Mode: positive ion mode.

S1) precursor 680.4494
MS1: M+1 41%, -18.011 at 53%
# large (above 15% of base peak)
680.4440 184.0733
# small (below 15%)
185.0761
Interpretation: Ion formula C34H67NO10P+; adduct and structure open. Class: Glycerophospholipids. Elutes at 315 s. Energy setting: 23.

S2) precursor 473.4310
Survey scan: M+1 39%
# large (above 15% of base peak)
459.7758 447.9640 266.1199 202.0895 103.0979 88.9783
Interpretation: Unknown. Elutes at 324 s. Energy setting: 23.

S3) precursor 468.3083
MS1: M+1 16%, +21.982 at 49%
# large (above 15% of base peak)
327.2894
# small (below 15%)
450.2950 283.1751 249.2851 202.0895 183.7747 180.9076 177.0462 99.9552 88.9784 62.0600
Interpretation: Peaks explained: 327.2894 C20H39O3+, 62.0600 C2H8NO+. Fragments are those of a lysophosphatidylethanolamine. Mass fits LPE 17:0, C22H46NO7P, as [M+H]+. Elutes at 290 s. Energy setting: 23.

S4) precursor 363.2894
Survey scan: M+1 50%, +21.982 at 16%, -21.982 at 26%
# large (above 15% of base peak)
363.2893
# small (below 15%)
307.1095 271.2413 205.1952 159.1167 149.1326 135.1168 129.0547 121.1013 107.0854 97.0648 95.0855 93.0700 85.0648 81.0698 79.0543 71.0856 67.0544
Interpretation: Best ion formula, uncertain: C23H39O3+. Elutes at 274 s. Energy setting: 23.

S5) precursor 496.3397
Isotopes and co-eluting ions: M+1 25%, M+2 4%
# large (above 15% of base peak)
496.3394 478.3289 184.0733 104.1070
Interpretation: Ion formula C24H51NO7P+; adduct and structure open. Class: Glycerophospholipids. Elutes at 273 s. Energy setting: 23.

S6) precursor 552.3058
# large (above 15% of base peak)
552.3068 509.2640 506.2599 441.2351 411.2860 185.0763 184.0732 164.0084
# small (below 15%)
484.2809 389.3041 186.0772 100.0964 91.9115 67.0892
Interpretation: Ion formula C27H48NNaO7P+; adduct and structure open. Class: Glycerophospholipids. Elutes at 286 s. Energy setting: 23.

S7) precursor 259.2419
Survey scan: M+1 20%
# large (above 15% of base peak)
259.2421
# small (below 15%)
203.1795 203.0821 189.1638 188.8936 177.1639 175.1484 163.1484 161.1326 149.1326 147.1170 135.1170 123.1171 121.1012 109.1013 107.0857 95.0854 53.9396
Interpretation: Assigned ions: 203.1795 C15H23+, 177.1639 C13H21+, 149.1326 C11H17+, 135.1170 C10H15+. Ion formula C19H31+; adduct and structure open. Elutes at 295 s. Energy setting: 23.

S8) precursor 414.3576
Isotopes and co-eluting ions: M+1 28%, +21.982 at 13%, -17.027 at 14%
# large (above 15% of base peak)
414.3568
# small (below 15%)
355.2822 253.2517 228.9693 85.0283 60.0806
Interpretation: Peaks explained: 253.2517 C17H33O+, 85.0283 C4H5O2+, 60.0806 C3H10N+. Fragments are those of a acylcarnitine. Mass fits CAR 17:0, C24H47NO4, as [M+H]+. Elutes at 281 s. Energy setting: 23.

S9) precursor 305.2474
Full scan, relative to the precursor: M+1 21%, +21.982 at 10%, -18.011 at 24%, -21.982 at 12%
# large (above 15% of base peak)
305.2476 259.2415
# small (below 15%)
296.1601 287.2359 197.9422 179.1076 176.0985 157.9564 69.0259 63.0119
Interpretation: Ion formula C20H33O2+; adduct and structure open. Elutes at 300 s. Energy setting: 23.
Possible structures for C20H32O2 [M+H]+ (probability): 8-Abietenic acid, CC(C)C1CCC2=C(CCC3C(C)(C(=O)O)CCCC23C)C1, p=0.20; 8(14)-Abietenic acid, CC(C)C1C=C2CCC3C(C)(C(=O)O)CCCC3(C)C2CC1, p=0.07; CCC1(C)CCC2(C)C(CCC3C4(C)CCCC32OC4=O)C1, p=0.05; other, p=0.68

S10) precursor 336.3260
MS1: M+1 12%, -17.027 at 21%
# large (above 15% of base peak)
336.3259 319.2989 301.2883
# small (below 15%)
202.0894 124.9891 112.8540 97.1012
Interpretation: Ion formula C22H42NO+; adduct and structure open. Elutes at 306 s. Energy setting: 23.

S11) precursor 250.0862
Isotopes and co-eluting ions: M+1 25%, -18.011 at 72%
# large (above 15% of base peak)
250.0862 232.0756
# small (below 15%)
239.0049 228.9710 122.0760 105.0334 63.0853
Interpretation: Ion formula C16H12NO2+; adduct and structure open. Elutes at 284 s. Energy setting: 23.
Possible structures (probability): COc1cccc(-c2cc(=O)c3ccccc3o2)c1N as [M+H-H2O]+, p=0.16; 2-Anilino-1,4-naphthoquinone, O=C1C=C(Nc2ccccc2)C(=O)c2ccccc21 as [M+H]+, p=0.05; Oc1ccc2cc3c4c(cccc4c2c1O)CC=N3 as [M+H]+, p=0.03; other, p=0.76

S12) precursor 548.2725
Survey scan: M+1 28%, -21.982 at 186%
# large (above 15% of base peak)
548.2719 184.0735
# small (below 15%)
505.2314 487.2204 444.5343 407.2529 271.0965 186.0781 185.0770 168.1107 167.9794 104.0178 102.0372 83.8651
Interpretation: Fragment formulas: 505.2314 C25H39NaO7P+, 487.2204 C25H37NaO6P+, 271.0965 C16H15O4+. Ion formula C27H44NNaO7P+; adduct and structure open. Class: Glycerophospholipids. Elutes at 273 s. Energy setting: 23.

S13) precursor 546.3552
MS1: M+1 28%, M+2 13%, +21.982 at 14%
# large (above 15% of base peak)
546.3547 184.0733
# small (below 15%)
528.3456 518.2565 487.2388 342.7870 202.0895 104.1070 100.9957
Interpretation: LPC 20:3, C28H52NO7P, [M+H]+; lysophosphatidylcholine by its class-specific fragments. Elutes at 284 s. Energy setting: 23.

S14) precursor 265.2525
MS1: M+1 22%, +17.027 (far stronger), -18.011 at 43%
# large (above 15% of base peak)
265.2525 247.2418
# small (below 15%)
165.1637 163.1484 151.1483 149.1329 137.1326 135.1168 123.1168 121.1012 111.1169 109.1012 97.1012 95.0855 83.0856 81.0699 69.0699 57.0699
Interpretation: Ion formula C18H33O+; adduct and structure open. Class: Fatty Acyls. Elutes at 312 s. Energy setting: 23.

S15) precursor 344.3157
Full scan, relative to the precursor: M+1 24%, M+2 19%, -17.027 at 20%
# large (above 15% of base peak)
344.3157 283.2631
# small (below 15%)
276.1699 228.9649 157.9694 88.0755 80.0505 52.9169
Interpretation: Ion formula C20H42NO3+; adduct and structure open. Class: Fatty Acyls. Elutes at 294 s. Energy setting: 23.

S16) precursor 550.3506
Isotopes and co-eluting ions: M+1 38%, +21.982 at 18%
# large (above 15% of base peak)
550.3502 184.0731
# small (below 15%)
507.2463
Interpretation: Ion formula C27H53NO8P+; adduct and structure open. Class: Glycerophospholipids. Elutes at 282 s. Energy setting: 23.
Possible structures (probability): CCCCCCCCC=CCCCCCCCC(=O)OCC(COP(=O)(O)OCC[N+](C)(C)C)OC=O as [M+H]+, p=0.10; CCCCCCCCC=CCCCCCCCC(=O)OC(COC=O)COP(=O)(O)OCC[N+](C)(C)C as [M]+, p=0.07; other, p=0.83

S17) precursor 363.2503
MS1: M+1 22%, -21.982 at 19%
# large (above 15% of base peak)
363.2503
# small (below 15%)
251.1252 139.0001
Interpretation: Ion formula C20H36NaO4+; adduct and structure open. Class: Fatty Acyls. Elutes at 333 s. Energy setting: 23.
Possible structures for C20H36O4 [M+Na]+ (probability): Bis(2-ethylhexyl), CCCCC(CC)COC(=O)C=CC(=O)OCC(CC)CCCC, p=0.21; other, p=0.79

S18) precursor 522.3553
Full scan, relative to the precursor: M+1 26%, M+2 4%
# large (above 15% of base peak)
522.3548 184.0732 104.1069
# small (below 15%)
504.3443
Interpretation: Ion formula C26H53NO7P+; adduct and structure open. Class: Glycerophospholipids. Elutes at 284 s. Energy setting: 23.

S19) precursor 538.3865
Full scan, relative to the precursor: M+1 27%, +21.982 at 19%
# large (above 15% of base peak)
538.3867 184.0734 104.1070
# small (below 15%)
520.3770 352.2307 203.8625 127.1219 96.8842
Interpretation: Fragments are those of a lysophosphatidylcholine. Mass fits LPC 19:0, C27H56NO7P, as [M+H]+. Elutes at 324 s. Energy setting: 23.

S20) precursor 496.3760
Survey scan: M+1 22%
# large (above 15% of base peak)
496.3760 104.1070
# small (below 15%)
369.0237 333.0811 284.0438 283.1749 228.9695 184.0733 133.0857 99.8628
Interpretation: Ion C25H55NO6P+, likely [M+H]+ of C25H54NO6P; structure open. Class: Glycerophospholipids. Elutes at 312 s. Energy setting: 23.
Possible structures for C25H54NO6P [M+H]+ (probability): 1-O-Hexadecyl-2-O-methyl-rac-glycero-3-phosphocholine, CCCCCCCCCCCCCCCCOCC(COP(=O)([O-])OCC[N+](C)(C)C)OC, p=0.10; 1-O-hexadecyl-2-C-methyl-3-phosphatidylcholine, CCCCCCCCCCCCCCCCOCC(C)(O)COP(=O)([O-])OCC[N+](C)(C)C, p=0.06; other, p=0.84

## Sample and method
Source: Homo sapiens
Mass spectrometer: Thermo Orbitrap Exploris 240
Preparation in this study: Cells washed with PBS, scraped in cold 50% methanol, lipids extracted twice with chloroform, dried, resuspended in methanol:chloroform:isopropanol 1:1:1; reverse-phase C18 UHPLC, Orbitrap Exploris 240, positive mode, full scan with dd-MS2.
Sample: strain: HFF-hTERT fibroblasts; time: 48 hours post infection; material: cultured fibroblast cells; treatment: HCMV infection (TB40/E-GFP); sample source: Primary human fibroblast cells (HFF)
Dataset: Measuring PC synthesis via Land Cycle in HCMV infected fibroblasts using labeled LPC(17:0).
